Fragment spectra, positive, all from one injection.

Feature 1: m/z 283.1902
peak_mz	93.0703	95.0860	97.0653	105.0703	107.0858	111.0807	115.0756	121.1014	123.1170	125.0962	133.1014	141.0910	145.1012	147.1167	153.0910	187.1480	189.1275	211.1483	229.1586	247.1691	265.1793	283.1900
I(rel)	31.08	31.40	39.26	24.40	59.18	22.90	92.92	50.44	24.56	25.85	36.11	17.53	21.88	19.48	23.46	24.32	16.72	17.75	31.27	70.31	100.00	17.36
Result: The ion is C16H27O4+. tR 8.1 min.
Assigned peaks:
  283.1900 precursor
  265.1793 C16H25O3+
  247.1691 C16H23O2+
  229.1586 C16H21O+
  211.1483 C16H19+
  189.1275 C13H17O+
  187.1480 C14H19+
  153.0910 C9H13O2+
  147.1167 C11H15+
  145.1012 C11H13+
  141.0910 C8H13O2+
  133.1014 C10H13+
  125.0962 C8H13O+
  123.1170 C9H15+
  121.1014 C9H13+
  115.0756 C6H11O2+
  111.0807 C7H11O+
  107.0858 C8H11+
  105.0703 C8H9+
  97.0653 C6H9O+
  95.0860 C7H11+
  93.0703 C7H9+

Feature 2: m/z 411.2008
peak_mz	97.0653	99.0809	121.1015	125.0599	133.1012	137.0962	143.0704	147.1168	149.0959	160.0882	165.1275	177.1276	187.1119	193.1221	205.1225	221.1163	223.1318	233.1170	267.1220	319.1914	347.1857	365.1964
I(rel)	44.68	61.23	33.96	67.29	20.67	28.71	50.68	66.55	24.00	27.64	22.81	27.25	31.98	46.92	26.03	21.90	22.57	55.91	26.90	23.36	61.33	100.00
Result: Best ion formula, uncertain: C21H31O8+. tR 8.1 min.
Assigned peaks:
  365.1964 C20H29O6+
  347.1857 C20H27O5+
  319.1914 C19H27O4+
  233.1170 C14H17O3+
  205.1225 C13H17O2+
  193.1221 C12H17O2+
  187.1119 C13H15O+
  177.1276 C12H17O+
  165.1275 C11H17O+
  160.0882 C11H12O+•
  149.0959 C10H13O+
  147.1168 C11H15+
  143.0704 C7H11O3+
  137.0962 C9H13O+
  133.1012 C10H13+
  125.0599 C7H9O2+
  121.1015 C9H13+
  99.0809 C6H11O+
  97.0653 C6H9O+

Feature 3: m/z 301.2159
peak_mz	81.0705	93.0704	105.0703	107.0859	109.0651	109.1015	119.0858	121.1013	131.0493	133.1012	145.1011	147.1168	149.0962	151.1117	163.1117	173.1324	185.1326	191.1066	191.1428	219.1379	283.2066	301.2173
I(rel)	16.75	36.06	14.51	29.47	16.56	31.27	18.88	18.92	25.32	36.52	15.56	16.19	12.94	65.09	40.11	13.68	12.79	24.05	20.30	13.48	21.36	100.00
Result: The ion is C20H29O2+. tR 8.2 min.
Assigned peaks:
  301.2173 precursor
  283.2066 C20H27O+
  219.1379 C14H19O2+
  191.1428 C13H19O+
  191.1066 C12H15O2+
  185.1326 C14H17+
  173.1324 C13H17+
  163.1117 C11H15O+
  151.1117 C10H15O+
  149.0962 C10H13O+
  147.1168 C11H15+
  145.1011 C11H13+
  133.1012 C10H13+
  131.0493 C9H7O+
  121.1013 C9H13+
  119.0858 C9H11+
  109.1015 C8H13+
  109.0651 C7H9O+
  107.0859 C8H11+
  105.0703 C8H9+
  93.0704 C7H9+
  81.0705 C6H9+

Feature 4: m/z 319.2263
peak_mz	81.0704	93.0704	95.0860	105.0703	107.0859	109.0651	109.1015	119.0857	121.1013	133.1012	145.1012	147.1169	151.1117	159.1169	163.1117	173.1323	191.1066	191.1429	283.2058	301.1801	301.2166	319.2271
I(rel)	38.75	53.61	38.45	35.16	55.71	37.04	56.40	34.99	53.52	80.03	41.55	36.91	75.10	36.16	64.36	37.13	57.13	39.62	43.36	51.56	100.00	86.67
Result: The ion is C20H31O3+. tR 8.2 min.
Assigned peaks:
  319.2271 precursor
  301.2166 C20H29O2+
  283.2058 C20H27O+
  191.1429 C13H19O+
  191.1066 C12H15O2+
  173.1323 C13H17+
  163.1117 C11H15O+
  159.1169 C12H15+
  151.1117 C10H15O+
  147.1169 C11H15+
  145.1012 C11H13+
  133.1012 C10H13+
  121.1013 C9H13+
  119.0857 C9H11+
  109.1015 C8H13+
  109.0651 C7H9O+
  107.0859 C8H11+
  105.0703 C8H9+
  95.0860 C7H11+
  93.0704 C7H9+
  81.0704 C6H9+

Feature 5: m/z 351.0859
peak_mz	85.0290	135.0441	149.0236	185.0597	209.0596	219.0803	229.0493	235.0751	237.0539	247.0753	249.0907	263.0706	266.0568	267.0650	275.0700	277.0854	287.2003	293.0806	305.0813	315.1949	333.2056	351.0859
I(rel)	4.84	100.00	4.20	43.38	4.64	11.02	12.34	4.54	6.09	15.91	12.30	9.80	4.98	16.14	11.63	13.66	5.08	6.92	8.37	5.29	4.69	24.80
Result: The ion is C20H15O6+. tR 8.2 min.
Assigned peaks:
  351.0859 precursor
  305.0813 C19H13O4+
  293.0806 C18H13O4+
  275.0700 C18H11O3+
  267.0650 C16H11O4+
  263.0706 C17H11O3+
  249.0907 C17H13O2+
  247.0753 C17H11O2+
  235.0751 C16H11O2+
  229.0493 C13H9O4+
  219.0803 C16H11O+
  209.0596 C14H9O2+
  185.0597 C12H9O2+
  149.0236 C8H5O3+
  135.0441 C8H7O2+
  85.0290 C4H5O2+

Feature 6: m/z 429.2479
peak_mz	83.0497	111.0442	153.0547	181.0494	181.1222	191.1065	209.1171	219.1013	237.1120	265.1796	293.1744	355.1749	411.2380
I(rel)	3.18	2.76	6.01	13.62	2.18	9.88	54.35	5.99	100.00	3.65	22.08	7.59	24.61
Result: The ion is C22H37O8+. tR 8.3 min.
Assigned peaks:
  411.2380 C22H35O7+
  355.1749 C18H27O7+
  293.1744 C17H25O4+
  237.1120 C13H17O4+
  219.1013 C13H15O3+
  209.1171 C12H17O3+
  191.1065 C12H15O2+
  181.0494 C9H9O4+
  153.0547 C8H9O3+

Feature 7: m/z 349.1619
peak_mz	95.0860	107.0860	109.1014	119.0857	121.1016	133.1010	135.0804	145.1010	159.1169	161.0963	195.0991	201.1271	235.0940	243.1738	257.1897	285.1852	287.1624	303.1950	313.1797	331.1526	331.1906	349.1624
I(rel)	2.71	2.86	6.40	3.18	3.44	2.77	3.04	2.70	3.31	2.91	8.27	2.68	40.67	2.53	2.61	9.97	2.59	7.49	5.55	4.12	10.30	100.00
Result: Likely formula C17H26O6 ([M+Na]+, ion C17H26NaO6+). tR 8.3 min.
Assigned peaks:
  349.1624 precursor
  331.1526 C17H24NaO5+
  287.1624 C16H24NaO3+
  235.0940 C11H16NaO4+
  201.1271 C14H17O+
  195.0991 C9H16NaO3+
  161.0963 C11H13O+
  159.1169 C12H15+
  145.1010 C11H13+
  133.1010 C10H13+
  121.1016 C9H13+
  119.0857 C9H11+
  109.1014 C8H13+
  107.0860 C8H11+
  95.0860 C7H11+

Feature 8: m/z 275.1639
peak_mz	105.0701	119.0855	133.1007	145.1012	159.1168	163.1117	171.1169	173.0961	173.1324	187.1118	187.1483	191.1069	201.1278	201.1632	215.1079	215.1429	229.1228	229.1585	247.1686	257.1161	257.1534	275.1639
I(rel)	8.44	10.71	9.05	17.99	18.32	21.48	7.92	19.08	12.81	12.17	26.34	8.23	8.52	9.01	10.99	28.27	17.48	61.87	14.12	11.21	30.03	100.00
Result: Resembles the [M+H]+ spectrum of Terrecyclic Acid (C=C1C(=O)CC2C3CCC(C(=O)O)C12CC3(C)C, m/z 249.1485); the precursor differs by +C2H2. Formula C17H22O3, [M+H]+. Treat the relationship as a lead only. tR 8.3 min.
Assigned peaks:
  275.1639 precursor
  257.1534 C17H21O2+
  229.1585 C16H21O+
  215.1429 C15H19O+
  201.1632 C15H21+
  201.1278 C14H17O+
  191.1069 C12H15O2+
  187.1483 C14H19+
  187.1118 C13H15O+
  173.1324 C13H17+
  173.0961 C12H13O+
  171.1169 C13H15+
  159.1168 C12H15+
  145.1012 C11H13+
  133.1007 C10H13+
  119.0855 C9H11+
  105.0701 C8H9+

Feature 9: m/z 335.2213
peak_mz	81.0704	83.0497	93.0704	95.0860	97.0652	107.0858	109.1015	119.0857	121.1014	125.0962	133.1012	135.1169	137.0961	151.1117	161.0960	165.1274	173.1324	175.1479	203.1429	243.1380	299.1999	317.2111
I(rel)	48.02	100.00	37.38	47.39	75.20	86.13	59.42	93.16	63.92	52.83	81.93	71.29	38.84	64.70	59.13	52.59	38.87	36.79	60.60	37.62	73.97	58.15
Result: Likely formula C20H30O4 ([M+H]+, ion C20H31O4+). tR 8.4 min.
Assigned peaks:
  317.2111 C20H29O3+
  203.1429 C14H19O+
  175.1479 C13H19+
  173.1324 C13H17+
  165.1274 C11H17O+
  161.0960 C11H13O+
  151.1117 C10H15O+
  137.0961 C9H13O+
  135.1169 C10H15+
  133.1012 C10H13+
  125.0962 C8H13O+
  121.1014 C9H13+
  119.0857 C9H11+
  109.1015 C8H13+
  107.0858 C8H11+
  97.0652 C6H9O+
  95.0860 C7H11+
  93.0704 C7H9+
  83.0497 C5H7O+
  81.0704 C6H9+

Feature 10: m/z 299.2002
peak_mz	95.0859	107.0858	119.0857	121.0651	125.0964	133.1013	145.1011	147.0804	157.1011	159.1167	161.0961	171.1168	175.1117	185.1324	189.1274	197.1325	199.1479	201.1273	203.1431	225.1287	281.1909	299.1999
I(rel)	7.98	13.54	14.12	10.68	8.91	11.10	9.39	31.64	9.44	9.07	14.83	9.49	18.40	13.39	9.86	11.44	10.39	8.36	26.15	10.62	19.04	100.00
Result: The ion is C20H27O2+. May be an in-source fragment of scan 9. tR 8.4 min.
Assigned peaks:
  299.1999 precursor
  281.1909 C20H25O+
  225.1287 C16H17O+
  203.1431 C14H19O+
  201.1273 C14H17O+
  199.1479 C15H19+
  197.1325 C15H17+
  189.1274 C13H17O+
  185.1324 C14H17+
  175.1117 C12H15O+
  171.1168 C13H15+
  161.0961 C11H13O+
  159.1167 C12H15+
  157.1011 C12H13+
  147.0804 C10H11O+
  145.1011 C11H13+
  133.1013 C10H13+
  125.0964 C8H13O+
  121.0651 C8H9O+
  119.0857 C9H11+
  107.0858 C8H11+
  95.0859 C7H11+

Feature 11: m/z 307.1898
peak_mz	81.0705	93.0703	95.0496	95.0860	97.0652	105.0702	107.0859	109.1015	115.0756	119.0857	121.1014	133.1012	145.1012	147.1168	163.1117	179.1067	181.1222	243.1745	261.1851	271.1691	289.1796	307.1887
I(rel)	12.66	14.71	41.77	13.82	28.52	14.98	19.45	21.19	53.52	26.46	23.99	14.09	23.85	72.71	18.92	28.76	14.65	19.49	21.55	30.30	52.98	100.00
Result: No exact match. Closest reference: artemisinin, CC1CCC2C(C)C(=O)OC3OC4(C)CCC1C32OO4 ([M+H-H2O]+ 265.1434), shifted by +42.0470 (+C3H6). That gives C18H27O4+. The scaffold is a hypothesis. tR 8.5 min.
Assigned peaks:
  307.1887 precursor
  289.1796 C18H25O3+
  271.1691 C18H23O2+
  261.1851 C17H25O2+
  243.1745 C17H23O+
  179.1067 C11H15O2+
  163.1117 C11H15O+
  147.1168 C11H15+
  145.1012 C11H13+
  133.1012 C10H13+
  121.1014 C9H13+
  119.0857 C9H11+
  109.1015 C8H13+
  107.0859 C8H11+
  105.0702 C8H9+
  97.0652 C6H9O+
  95.0860 C7H11+
  95.0496 C6H7O+
  93.0703 C7H9+
  81.0705 C6H9+

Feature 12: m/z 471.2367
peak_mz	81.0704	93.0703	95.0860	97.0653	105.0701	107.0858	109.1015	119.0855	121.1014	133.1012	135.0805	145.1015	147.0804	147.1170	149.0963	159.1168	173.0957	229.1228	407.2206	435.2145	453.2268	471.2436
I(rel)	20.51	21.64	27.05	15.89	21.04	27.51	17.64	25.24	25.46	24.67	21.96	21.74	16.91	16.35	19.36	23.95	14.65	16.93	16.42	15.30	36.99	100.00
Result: No annotation. tR 8.5 min.

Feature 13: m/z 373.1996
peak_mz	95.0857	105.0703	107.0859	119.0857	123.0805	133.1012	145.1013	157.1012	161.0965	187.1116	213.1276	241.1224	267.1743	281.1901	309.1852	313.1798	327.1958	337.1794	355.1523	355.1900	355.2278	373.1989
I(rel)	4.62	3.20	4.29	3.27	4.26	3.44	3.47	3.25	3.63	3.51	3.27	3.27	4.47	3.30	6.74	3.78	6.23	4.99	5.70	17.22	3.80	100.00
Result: Not annotated. tR 8.5 min.

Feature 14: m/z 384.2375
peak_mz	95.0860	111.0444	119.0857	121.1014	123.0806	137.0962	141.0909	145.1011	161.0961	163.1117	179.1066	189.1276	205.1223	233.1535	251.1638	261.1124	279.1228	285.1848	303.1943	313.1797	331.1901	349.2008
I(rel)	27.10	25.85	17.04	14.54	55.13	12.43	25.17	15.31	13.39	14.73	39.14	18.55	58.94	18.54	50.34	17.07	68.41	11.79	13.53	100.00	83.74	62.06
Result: Likely formula C20H30O6 ([M+NH4]+, ion C20H34NO6+). tR 8.5 min.
Assigned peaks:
  349.2008 C20H29O5+
  331.1901 C20H27O4+
  313.1797 C20H25O3+
  285.1848 C19H25O2+
  251.1638 C15H23O3+
  233.1535 C15H21O2+
  205.1223 C13H17O2+
  189.1276 C13H17O+
  179.1066 C11H15O2+
  163.1117 C11H15O+
  161.0961 C11H13O+
  145.1011 C11H13+
  141.0909 C8H13O2+
  137.0962 C9H13O+
  123.0806 C8H11O+
  121.1014 C9H13+
  119.0857 C9H11+
  111.0444 C6H7O2+
  95.0860 C7H11+

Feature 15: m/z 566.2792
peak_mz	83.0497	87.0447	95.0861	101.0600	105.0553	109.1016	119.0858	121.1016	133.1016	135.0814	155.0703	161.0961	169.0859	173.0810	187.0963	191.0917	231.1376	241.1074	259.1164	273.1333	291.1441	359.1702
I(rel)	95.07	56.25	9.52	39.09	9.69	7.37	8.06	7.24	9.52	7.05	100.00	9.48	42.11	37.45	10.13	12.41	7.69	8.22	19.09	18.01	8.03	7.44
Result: Likely formula C25H40O13 ([M+NH4]+, ion C25H44NO13+). Class: Carboxylic acids and derivatives. tR 8.6 min.
Assigned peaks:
  359.1702 C17H27O8+
  291.1441 C13H23O7+
  273.1333 C13H21O6+
  241.1074 C12H17O5+
  231.1376 C15H19O2+
  191.0917 C8H15O5+
  187.0963 C9H15O4+
  173.0810 C8H13O4+
  169.0859 C9H13O3+
  161.0961 C11H13O+
  155.0703 C8H11O3+
  133.1016 C10H13+
  121.1016 C9H13+
  119.0858 C9H11+
  109.1016 C8H13+
  105.0553 C4H9O3+
  101.0600 C5H9O2+
  95.0861 C7H11+
  87.0447 C4H7O2+
  83.0497 C5H7O+

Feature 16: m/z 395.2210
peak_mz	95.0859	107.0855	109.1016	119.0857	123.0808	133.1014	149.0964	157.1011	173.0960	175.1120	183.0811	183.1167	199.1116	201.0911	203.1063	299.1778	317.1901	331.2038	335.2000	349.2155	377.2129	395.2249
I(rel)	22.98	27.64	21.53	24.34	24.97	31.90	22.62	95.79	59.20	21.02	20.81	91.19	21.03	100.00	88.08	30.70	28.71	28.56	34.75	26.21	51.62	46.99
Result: The ion is C25H31O4+. tR 8.6 min.
Assigned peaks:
  395.2249 precursor
  377.2129 C25H29O3+
  335.2000 C23H27O2+
  317.1901 C23H25O+
  203.1063 C13H15O2+
  201.0911 C13H13O2+
  199.1116 C14H15O+
  183.1167 C14H15+
  183.0811 C13H11O+
  175.1120 C12H15O+
  173.0960 C12H13O+
  157.1011 C12H13+
  149.0964 C10H13O+
  133.1014 C10H13+
  123.0808 C8H11O+
  119.0857 C9H11+
  109.1016 C8H13+
  107.0855 C8H11+
  95.0859 C7H11+

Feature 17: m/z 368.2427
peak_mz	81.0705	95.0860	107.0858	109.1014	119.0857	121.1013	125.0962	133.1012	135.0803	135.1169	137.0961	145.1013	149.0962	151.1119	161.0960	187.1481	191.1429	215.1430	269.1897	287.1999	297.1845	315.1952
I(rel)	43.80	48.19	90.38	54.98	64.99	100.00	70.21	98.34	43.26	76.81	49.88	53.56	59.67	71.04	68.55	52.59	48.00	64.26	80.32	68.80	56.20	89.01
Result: Likely formula C20H30O5 ([M+NH4]+, ion C20H34NO5+). tR 8.7 min.
Assigned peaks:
  315.1952 C20H27O3+
  297.1845 C20H25O2+
  269.1897 C19H25O+
  191.1429 C13H19O+
  187.1481 C14H19+
  161.0960 C11H13O+
  151.1119 C10H15O+
  149.0962 C10H13O+
  145.1013 C11H13+
  137.0961 C9H13O+
  135.1169 C10H15+
  133.1012 C10H13+
  125.0962 C8H13O+
  121.1013 C9H13+
  119.0857 C9H11+
  109.1014 C8H13+
  107.0858 C8H11+
  95.0860 C7H11+
  81.0705 C6H9+

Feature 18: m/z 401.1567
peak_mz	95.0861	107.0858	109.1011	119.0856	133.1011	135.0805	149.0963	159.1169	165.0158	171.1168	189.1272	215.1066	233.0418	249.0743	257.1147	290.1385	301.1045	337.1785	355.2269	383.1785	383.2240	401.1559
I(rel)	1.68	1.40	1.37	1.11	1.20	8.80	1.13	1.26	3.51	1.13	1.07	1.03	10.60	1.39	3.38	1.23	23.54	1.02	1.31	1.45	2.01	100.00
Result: Likely formula C20H26O7 ([M+Na]+, ion C20H26NaO7+). tR 8.7 min.
Assigned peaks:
  401.1559 precursor
  301.1045 C15H18NaO5+
  257.1147 C14H18NaO3+
  249.0743 C11H14NaO5+
  233.0418 C10H10NaO5+
  215.1066 C14H15O2+
  189.1272 C13H17O+
  171.1168 C13H15+
  165.0158 C6H6NaO4+
  159.1169 C12H15+
  149.0963 C10H13O+
  133.1011 C10H13+
  119.0856 C9H11+
  109.1011 C8H13+
  107.0858 C8H11+
  95.0861 C7H11+

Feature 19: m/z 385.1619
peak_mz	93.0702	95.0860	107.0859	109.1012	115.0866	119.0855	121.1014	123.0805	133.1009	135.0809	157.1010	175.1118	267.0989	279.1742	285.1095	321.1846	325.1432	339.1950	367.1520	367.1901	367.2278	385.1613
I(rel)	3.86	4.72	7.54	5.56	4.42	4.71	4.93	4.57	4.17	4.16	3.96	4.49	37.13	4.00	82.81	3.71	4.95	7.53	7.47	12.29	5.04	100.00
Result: Likely formula C20H26O6 ([M+Na]+, ion C20H26NaO6+). Class: Prenol lipids. tR 8.7 min.
Assigned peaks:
  385.1613 precursor
  367.1520 C20H24NaO5+
  325.1432 C20H21O4+
  285.1095 C15H18NaO4+
  267.0989 C15H16NaO3+
  175.1118 C12H15O+
  157.1010 C12H13+
  133.1009 C10H13+
  123.0805 C8H11O+
  121.1014 C9H13+
  119.0855 C9H11+
  109.1012 C8H13+
  107.0859 C8H11+
  95.0860 C7H11+
  93.0702 C7H9+

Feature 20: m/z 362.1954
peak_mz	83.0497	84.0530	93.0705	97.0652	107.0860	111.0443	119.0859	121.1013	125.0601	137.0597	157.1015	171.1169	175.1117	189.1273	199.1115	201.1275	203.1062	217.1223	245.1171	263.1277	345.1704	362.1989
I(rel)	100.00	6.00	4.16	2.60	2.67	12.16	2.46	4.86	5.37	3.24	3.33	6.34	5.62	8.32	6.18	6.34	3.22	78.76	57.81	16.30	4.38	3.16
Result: Likely formula C20H24O5 ([M+NH4]+, ion C20H28NO5+). Class: Prenol lipids. tR 8.8 min.
Assigned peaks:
  362.1989 precursor
  345.1704 C20H25O5+
  263.1277 C15H19O4+
  245.1171 C15H17O3+
  217.1223 C14H17O2+
  201.1275 C14H17O+
  199.1115 C14H15O+
  189.1273 C13H17O+
  175.1117 C12H15O+
  171.1169 C13H15+
  125.0601 C7H9O2+
  121.1013 C9H13+
  111.0443 C6H7O2+
  93.0705 C7H9+
  83.0497 C5H7O+

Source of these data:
Source given for the study: environmental samples
Instrument: Q Exactive
Study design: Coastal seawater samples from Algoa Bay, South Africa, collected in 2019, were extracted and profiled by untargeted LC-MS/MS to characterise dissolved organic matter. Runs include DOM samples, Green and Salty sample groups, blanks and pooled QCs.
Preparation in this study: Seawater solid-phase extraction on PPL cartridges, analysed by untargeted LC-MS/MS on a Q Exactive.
Material: coastal sea water DOM
Extract: PPL solid-phase extraction
Dataset: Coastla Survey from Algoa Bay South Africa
